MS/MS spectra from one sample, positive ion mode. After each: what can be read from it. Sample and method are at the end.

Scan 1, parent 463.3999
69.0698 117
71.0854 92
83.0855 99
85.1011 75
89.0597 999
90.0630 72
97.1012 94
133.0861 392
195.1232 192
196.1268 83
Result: C26H55O6+; most likely C26H54O6 as [M+H]+. No structure assigned. Likely class: Organooxygen compounds. (p = 0.96). RT = 12.2 min.
Annotated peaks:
- 69.0698 = C5H9+
- 71.0854 = C5H11+
- 83.0855 = C6H11+
- 85.1011 = C6H13+
- 97.1012 = C7H13+
- 195.1232 = C8H19O5+
Candidates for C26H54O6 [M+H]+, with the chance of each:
- 2-[2-[2-[2-(2-hexadecoxyethoxy)ethoxy]ethoxy]ethoxy]ethanol, CCCCCCCCCCCCCCCCOCCOCCOCCOCCOCCO (49%)
- something else (51%)

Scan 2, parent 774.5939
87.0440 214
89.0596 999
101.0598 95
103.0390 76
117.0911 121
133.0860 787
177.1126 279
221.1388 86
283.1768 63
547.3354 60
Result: C39H84NO13+; most likely C39H80O13 as [M+NH4]+. No structure assigned. Likely class: Organooxygen compounds. (p = 0.93). RT = 11.2 min.
Annotated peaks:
- 87.0440 = C4H7O2+
- 89.0596 = C4H9O2+
- 101.0598 = C5H9O2+
- 103.0390 = C4H7O3+
- 117.0911 = C6H13O2+
- 177.1126 = C8H17O4+
- 221.1388 = C10H21O5+
Candidates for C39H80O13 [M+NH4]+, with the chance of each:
- CCCCCCCCCCCCCCCOCCOCCOCCOCCOCCOCCOCCOCCOCCOCCOCCOCCO (49%)
- something else (51%)

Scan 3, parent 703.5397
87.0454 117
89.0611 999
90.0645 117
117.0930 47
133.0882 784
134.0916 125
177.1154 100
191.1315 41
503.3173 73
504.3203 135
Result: Unassigned. RT = 11.4 min

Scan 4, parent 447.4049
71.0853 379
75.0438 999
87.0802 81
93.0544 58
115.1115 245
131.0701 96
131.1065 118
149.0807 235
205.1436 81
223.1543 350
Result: C26H55O5+; most likely C26H54O5 as [M+H]+. No structure assigned. Likely class: Glycerolipids. (p = 0.98). RT = 12.9 min.
Annotated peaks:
- 71.0853 = C5H11+
- 75.0438 = C3H7O2+
- 87.0802 = C5H11O+
- 93.0544 = C3H9O3+
- 115.1115 = C7H15O+
- 131.0701 = C6H11O3+
- 131.1065 = C7H15O2+
- 149.0807 = C6H13O4+
- 205.1436 = C10H21O4+
- 223.1543 = C10H23O5+

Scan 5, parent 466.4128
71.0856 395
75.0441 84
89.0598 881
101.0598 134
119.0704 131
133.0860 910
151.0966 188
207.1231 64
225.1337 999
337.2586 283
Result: C25H56NO6+; most likely C25H52O6 as [M+NH4]+. No structure assigned. (p = 0.94). RT = 11.5 min.
Annotated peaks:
- 71.0856 = C5H11+
- 75.0441 = C3H7O2+
- 101.0598 = C5H9O2+
- 119.0704 = C5H11O3+
- 151.0966 = C6H15O4+
- 207.1231 = C9H19O5+
- 225.1337 = C9H21O6+
- 337.2586 = C17H37O6+

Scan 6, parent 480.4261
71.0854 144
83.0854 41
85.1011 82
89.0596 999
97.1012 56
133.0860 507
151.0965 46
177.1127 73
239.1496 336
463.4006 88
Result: C26H58NO6+; most likely C26H54O6 as [M+NH4]+. No structure assigned. Likely class: Organooxygen compounds. (p = 0.97). RT = 12.2 min.
Annotated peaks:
- 71.0854 = C5H11+
- 83.0854 = C6H11+
- 85.1011 = C6H13+
- 97.1012 = C7H13+
- 151.0965 = C6H15O4+
- 239.1496 = C10H23O6+
- 463.4006 = C26H55O6+ (loss of NH3)
Candidates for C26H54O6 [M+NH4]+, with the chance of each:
- 2-[2-[2-[2-(2-hexadecoxyethoxy)ethoxy]ethoxy]ethoxy]ethanol, CCCCCCCCCCCCCCCCOCCOCCOCCOCCOCCO (48%)
- something else (52%)

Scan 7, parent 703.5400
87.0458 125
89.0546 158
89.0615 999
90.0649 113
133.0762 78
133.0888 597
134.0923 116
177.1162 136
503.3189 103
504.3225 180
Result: No annotation. RT = 11.7 min

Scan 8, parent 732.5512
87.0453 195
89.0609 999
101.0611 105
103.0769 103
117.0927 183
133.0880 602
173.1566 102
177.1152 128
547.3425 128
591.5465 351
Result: No annotation. RT = 10.9 min

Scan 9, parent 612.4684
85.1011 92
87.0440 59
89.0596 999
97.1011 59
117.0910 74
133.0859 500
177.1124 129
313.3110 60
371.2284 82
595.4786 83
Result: C31H66NO10+; most likely C31H62O10 as [M+NH4]+. No structure assigned. (p = 0.78). RT = 12.1 min.
Annotated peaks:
- 85.1011 = C6H13+
- 87.0440 = C4H7O2+
- 89.0596 = C4H9O2+
- 97.1011 = C7H13+
- 117.0910 = C6H13O2+
- 177.1124 = C8H17O4+
- 313.3110 = C20H41O2+
- 371.2284 = C16H35O9+

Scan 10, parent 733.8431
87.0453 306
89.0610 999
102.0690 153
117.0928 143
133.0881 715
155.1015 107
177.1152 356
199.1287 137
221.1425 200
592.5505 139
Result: No confident match or formula. RT = 10.9 min

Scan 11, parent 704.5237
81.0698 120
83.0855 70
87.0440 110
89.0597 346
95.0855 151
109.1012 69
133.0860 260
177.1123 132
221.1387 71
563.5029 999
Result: phosphatidylethanolamine; PE 33:1; C38H74NO8P; [M+H]+. RT = 11.0 min.
Annotated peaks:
- 81.0698 = C6H9+
- 83.0855 = C6H11+
- 87.0440 = C4H7O2+
- 95.0855 = C7H11+
- 109.1012 = C8H13+
- 563.5029 = C36H67O4+

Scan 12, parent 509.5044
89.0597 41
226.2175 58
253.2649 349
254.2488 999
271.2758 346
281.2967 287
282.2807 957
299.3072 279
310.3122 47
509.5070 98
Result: C32H65N2O2+; most likely C32H64N2O2 as [M+H]+. No structure assigned. Likely class: Fatty Acyls. (p = 0.93). RT = 12.4 min.
Annotated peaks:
- 226.2175 = C14H28NO+
- 253.2649 = C16H33N2+
- 254.2488 = C16H32NO+
- 271.2758 = C16H35N2O+
- 299.3072 = C18H39N2O+
- 509.5070 = C32H65N2O2+ (precursor)
Candidates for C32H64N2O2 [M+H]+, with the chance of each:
- N-[2-(tetradecanoylamino)ethyl]hexadecanamide, CCCCCCCCCCCCCCCC(=O)NCCNC(=O)CCCCCCCCCCCCC (50%)
- something else (50%)

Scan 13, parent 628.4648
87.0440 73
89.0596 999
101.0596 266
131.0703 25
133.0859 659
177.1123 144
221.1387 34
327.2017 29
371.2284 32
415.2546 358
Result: C31H66NO11+; most likely C31H62O11 as [M+NH4]+. No structure assigned. (p = 0.97). RT = 11.7 min.
Annotated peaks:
- 87.0440 = C4H7O2+
- 89.0596 = C4H9O2+
- 101.0596 = C5H9O2+
- 177.1123 = C8H17O4+
- 415.2546 = C18H39O10+

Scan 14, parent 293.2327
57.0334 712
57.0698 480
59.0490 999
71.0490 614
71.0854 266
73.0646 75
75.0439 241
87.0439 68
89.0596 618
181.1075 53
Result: C15H33O5+; most likely C15H32O5 as [M+H]+. No structure assigned. Likely class: Glycerolipids. (p = 1.00). RT = 11.9 min.
Annotated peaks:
- 57.0334 = C3H5O+
- 57.0698 = C4H9+
- 59.0490 = C3H7O+
- 71.0490 = C4H7O+
- 71.0854 = C5H11+
- 73.0646 = C4H9O+
- 75.0439 = C3H7O2+
- 87.0439 = C4H7O2+
- 89.0596 = C4H9O2+
- 181.1075 = C7H17O5+

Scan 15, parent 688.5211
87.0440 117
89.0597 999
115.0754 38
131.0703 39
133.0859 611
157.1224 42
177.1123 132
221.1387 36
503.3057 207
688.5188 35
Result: C34H74NO12+; most likely C34H70O12 as [M+NH4]+. No structure assigned. Likely class: Organooxygen compounds. (p = 0.89). RT = 12.7 min.
Annotated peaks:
- 87.0440 = C4H7O2+
- 89.0597 = C4H9O2+
- 157.1224 = C9H17O2+
- 177.1123 = C8H17O4+
- 503.3057 = C22H47O12+
- 688.5188 = C34H74NO12+ (precursor)
Candidates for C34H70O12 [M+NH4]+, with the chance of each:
- CCCCCCCCCCCCOCCOCCOCCOCCOCCOCCOCCOCCOCCOCCOCCO (36%)
- CCCCCCCCCCC(C)OCCOCCOCCOCCOCCOCCOCCOCCOCCOCCOCCO (in silico) (4%)
- something else (60%)

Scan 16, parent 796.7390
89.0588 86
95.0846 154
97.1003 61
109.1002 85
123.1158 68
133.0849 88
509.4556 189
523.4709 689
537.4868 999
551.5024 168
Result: Level 3: TG 46:0 | C49H94O6 | [M+NH4]+. RT = 13.9 min.
Annotated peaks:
- 95.0846 = C7H11+
- 97.1003 = C7H13+
- 109.1002 = C8H13+
- 509.4556 = C32H61O4+
- 523.4709 = C33H63O4+
- 537.4868 = C34H65O4+
- 551.5024 = C35H67O4+

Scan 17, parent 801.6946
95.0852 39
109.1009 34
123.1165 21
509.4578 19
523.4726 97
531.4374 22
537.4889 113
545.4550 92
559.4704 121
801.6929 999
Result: C49H94NaO6+; most likely C49H94O6 as [M+Na]+. No structure assigned. Likely class: Glycerolipids. (p = 0.98). RT = 13.9 min.
Annotated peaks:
- 95.0852 = C7H11+
- 109.1009 = C8H13+
- 123.1165 = C9H15+
- 509.4578 = C32H61O4+
- 523.4726 = C33H63O4+
- 531.4374 = C32H60NaO4+
- 537.4889 = C34H65O4+
- 545.4550 = C33H62NaO4+
- 559.4704 = C34H64NaO4+
- 801.6929 = C49H94NaO6+ (precursor)

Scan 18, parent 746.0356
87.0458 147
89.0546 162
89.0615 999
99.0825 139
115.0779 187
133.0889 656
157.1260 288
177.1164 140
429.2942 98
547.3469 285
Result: Unassigned. RT = 13.4 min

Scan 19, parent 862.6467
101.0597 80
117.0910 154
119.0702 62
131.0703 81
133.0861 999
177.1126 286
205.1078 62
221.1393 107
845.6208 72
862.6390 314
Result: C43H92NO15+; most likely C43H88O15 as [M+NH4]+. No structure assigned. Likely class: Organooxygen compounds. (p = 0.91). RT = 11.2 min.
Annotated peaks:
- 101.0597 = C5H9O2+
- 117.0910 = C6H13O2+
- 119.0702 = C5H11O3+
- 131.0703 = C6H11O3+
- 177.1126 = C8H17O4+
- 205.1078 = C9H17O5+
- 221.1393 = C10H21O5+
- 845.6208 = C43H89O15+ (loss of NH3)
- 862.6390 = C43H92NO15+ (precursor)
Candidates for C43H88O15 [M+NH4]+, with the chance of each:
- CCCCCCCCCCCCCCCOCCOCCOCCOCCOCCOCCOCCOCCOCCOCCOCCOCCOCCOCCO (52%)
- something else (48%)

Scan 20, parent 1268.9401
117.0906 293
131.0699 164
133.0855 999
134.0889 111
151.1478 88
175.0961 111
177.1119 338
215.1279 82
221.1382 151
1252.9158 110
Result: Unassigned. RT = 12.9 min

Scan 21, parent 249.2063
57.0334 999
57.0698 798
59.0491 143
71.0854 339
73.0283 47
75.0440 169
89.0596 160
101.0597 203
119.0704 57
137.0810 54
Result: C13H29O4+; most likely C13H28O4 as [M+H]+. No structure assigned. Likely class: Glycerolipids. (p = 0.99). RT = 11.7 min.
Annotated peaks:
- 57.0334 = C3H5O+
- 57.0698 = C4H9+
- 59.0491 = C3H7O+
- 71.0854 = C5H11+
- 73.0283 = C3H5O2+
- 75.0440 = C3H7O2+
- 89.0596 = C4H9O2+
- 101.0597 = C5H9O2+
- 119.0704 = C5H11O3+
- 137.0810 = C5H13O4+
Candidates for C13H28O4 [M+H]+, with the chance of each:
- 3-(2-octoxyethoxy)propane-1,2-diol, CCCCCCCCOCCOCC(O)CO (18%)
- CCCCCCCCOCC(O)COCCO (in silico) (9%)
- something else (73%)

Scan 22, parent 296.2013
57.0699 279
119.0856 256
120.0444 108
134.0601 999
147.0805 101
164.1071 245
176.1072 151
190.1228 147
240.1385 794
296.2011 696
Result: The ion is C20H26NO+. (p = 1.00). RT = 10.7 min.
Annotated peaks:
- 57.0699 = C4H9+
- 119.0856 = C9H11+
- 120.0444 = C7H6NO+
- 134.0601 = C8H8NO+
- 147.0805 = C10H11O+
- 164.1071 = C10H14NO+
- 176.1072 = C11H14NO+
- 190.1228 = C12H16NO+
- 240.1385 = C16H18NO+ (loss of C4H8)
- 296.2011 = C20H26NO+ (precursor)

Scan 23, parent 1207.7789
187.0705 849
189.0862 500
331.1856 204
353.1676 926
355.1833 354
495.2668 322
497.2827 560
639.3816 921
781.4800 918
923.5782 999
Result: No annotation. RT = 13.0 min

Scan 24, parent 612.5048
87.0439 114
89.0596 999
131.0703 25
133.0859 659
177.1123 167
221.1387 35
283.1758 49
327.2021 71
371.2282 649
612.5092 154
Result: C32H70NO9+; most likely C32H66O9 as [M+NH4]+. No structure assigned. (p = 0.95). RT = 11.3 min.
Annotated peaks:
- 87.0439 = C4H7O2+
- 283.1758 = C12H27O7+
- 327.2021 = C14H31O8+
- 371.2282 = C16H35O9+
- 612.5092 = C32H70NO9+ (precursor)
Candidates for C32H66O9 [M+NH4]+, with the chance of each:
- CCCCCCCCCCCCCCCCOCCOCCOCCOCCOCCOCCOCCOCCO (49%)
- CCCCCCCCCCCCCCC(C)OCCOCCOCCOCCOCCOCCOCCOCCO (in silico) (3%)
- something else (48%)

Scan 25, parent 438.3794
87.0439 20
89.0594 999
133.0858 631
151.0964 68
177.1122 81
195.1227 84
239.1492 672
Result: C23H52NO6+; most likely C23H48O6 as [M+NH4]+. No structure assigned. Likely class: Organooxygen compounds. (p = 0.90). RT = 13.5 min.
Annotated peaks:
- 151.0964 = C6H15O4+
- 195.1227 = C8H19O5+
- 239.1492 = C10H23O6+
Candidates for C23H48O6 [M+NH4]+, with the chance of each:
- 2-[2-[2-[2-(2-tridecoxyethoxy)ethoxy]ethoxy]ethoxy]ethanol, CCCCCCCCCCCCCOCCOCCOCCOCCOCCO (13%)
- CCCCCCCCCCCC(C)OCCOCCOCCOCCOCCO (in silico) (8%)
- CCCCCCCC(CCCCC)OCCOCCOCCOCCOCCO (3%)
- something else (76%)

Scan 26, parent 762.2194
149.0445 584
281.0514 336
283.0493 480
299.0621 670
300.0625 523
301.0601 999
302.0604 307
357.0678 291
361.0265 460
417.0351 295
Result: Unknown. RT = 13.6 min

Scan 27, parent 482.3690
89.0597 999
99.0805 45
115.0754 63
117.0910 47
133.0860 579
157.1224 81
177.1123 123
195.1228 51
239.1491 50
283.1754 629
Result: C24H52NO8+; most likely C24H48O8 as [M+NH4]+. No structure assigned. (p = 0.96). RT = 11.3 min.
Annotated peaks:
- 89.0597 = C4H9O2+
- 99.0805 = C6H11O+
- 115.0754 = C6H11O2+
- 117.0910 = C6H13O2+
- 157.1224 = C9H17O2+
- 177.1123 = C8H17O4+
- 195.1228 = C8H19O5+
- 239.1491 = C10H23O6+
- 283.1754 = C12H27O7+

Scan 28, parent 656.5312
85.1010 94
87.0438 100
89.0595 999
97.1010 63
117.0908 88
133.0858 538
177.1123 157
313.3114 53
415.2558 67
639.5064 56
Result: Level 3: related to the [M+NH4]+ ion of Polidocanol, CCCCCCCCCCCCOCCOCCOCCOCCOCCOCCOCCOCCOCCO, with +C4H8 (+56.0626 Da). Ion C34H74NO10+, neutral C34H70O10. Likely change: C4H8 more (longer chain). The link is tentative. RT = 12.1 min.
Annotated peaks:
- 85.1010 = C6H13+
- 87.0438 = C4H7O2+
- 97.1010 = C7H13+
- 117.0908 = C6H13O2+
- 313.3114 = C20H41O2+
- 415.2558 = C18H39O10+
- 639.5064 = C34H71O10+ (loss of NH3)

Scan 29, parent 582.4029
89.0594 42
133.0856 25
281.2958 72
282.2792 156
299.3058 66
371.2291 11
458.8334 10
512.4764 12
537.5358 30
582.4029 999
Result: Unknown. RT = 13.1 min

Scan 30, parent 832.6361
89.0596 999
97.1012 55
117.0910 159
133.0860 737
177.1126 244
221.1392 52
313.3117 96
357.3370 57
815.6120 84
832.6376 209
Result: C42H90NO14+; most likely C42H86O14 as [M+NH4]+. No structure assigned. Likely class: Organooxygen compounds. (p = 0.93). RT = 12.0 min.
Annotated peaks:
- 89.0596 = C4H9O2+
- 97.1012 = C7H13+
- 117.0910 = C6H13O2+
- 177.1126 = C8H17O4+
- 221.1392 = C10H21O5+
- 313.3117 = C20H41O2+
- 357.3370 = C22H45O3+
- 815.6120 = C42H87O14+ (loss of NH3)
- 832.6376 = C42H90NO14+ (precursor)
Candidates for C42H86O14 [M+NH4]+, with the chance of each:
- CCCCCCCCCCCCCCCCOCCOCCOCCOCCOCCOCCOCCOCCOCCOCCOCCOCCOCCO (30%)
- something else (70%)

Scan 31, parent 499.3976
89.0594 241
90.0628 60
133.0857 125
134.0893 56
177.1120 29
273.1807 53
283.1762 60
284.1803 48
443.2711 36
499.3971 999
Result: No confident match or formula. RT = 12.1 min

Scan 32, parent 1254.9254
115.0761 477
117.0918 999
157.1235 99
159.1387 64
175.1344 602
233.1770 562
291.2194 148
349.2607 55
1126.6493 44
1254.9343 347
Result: The ion is C63H132NO22+. (p = 0.95). RT = 11.5 min.
Annotated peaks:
- 115.0761 = C6H11O2+
- 117.0918 = C6H13O2+
- 159.1387 = C9H19O2+
- 233.1770 = C15H23NO+•
- 291.2194 = C18H29NO2+•
- 1254.9343 = C63H132NO22+ (precursor)

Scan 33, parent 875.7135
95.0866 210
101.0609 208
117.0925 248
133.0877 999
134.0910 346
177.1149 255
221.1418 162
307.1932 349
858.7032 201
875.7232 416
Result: Unknown. RT = 13.6 min

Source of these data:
Source: Escherichia coli
Mass spectrometer: Orbitrap ID-X
Sample: method: Orbitrap ID-X LC-MS/MS; extract: XAD resin
Project: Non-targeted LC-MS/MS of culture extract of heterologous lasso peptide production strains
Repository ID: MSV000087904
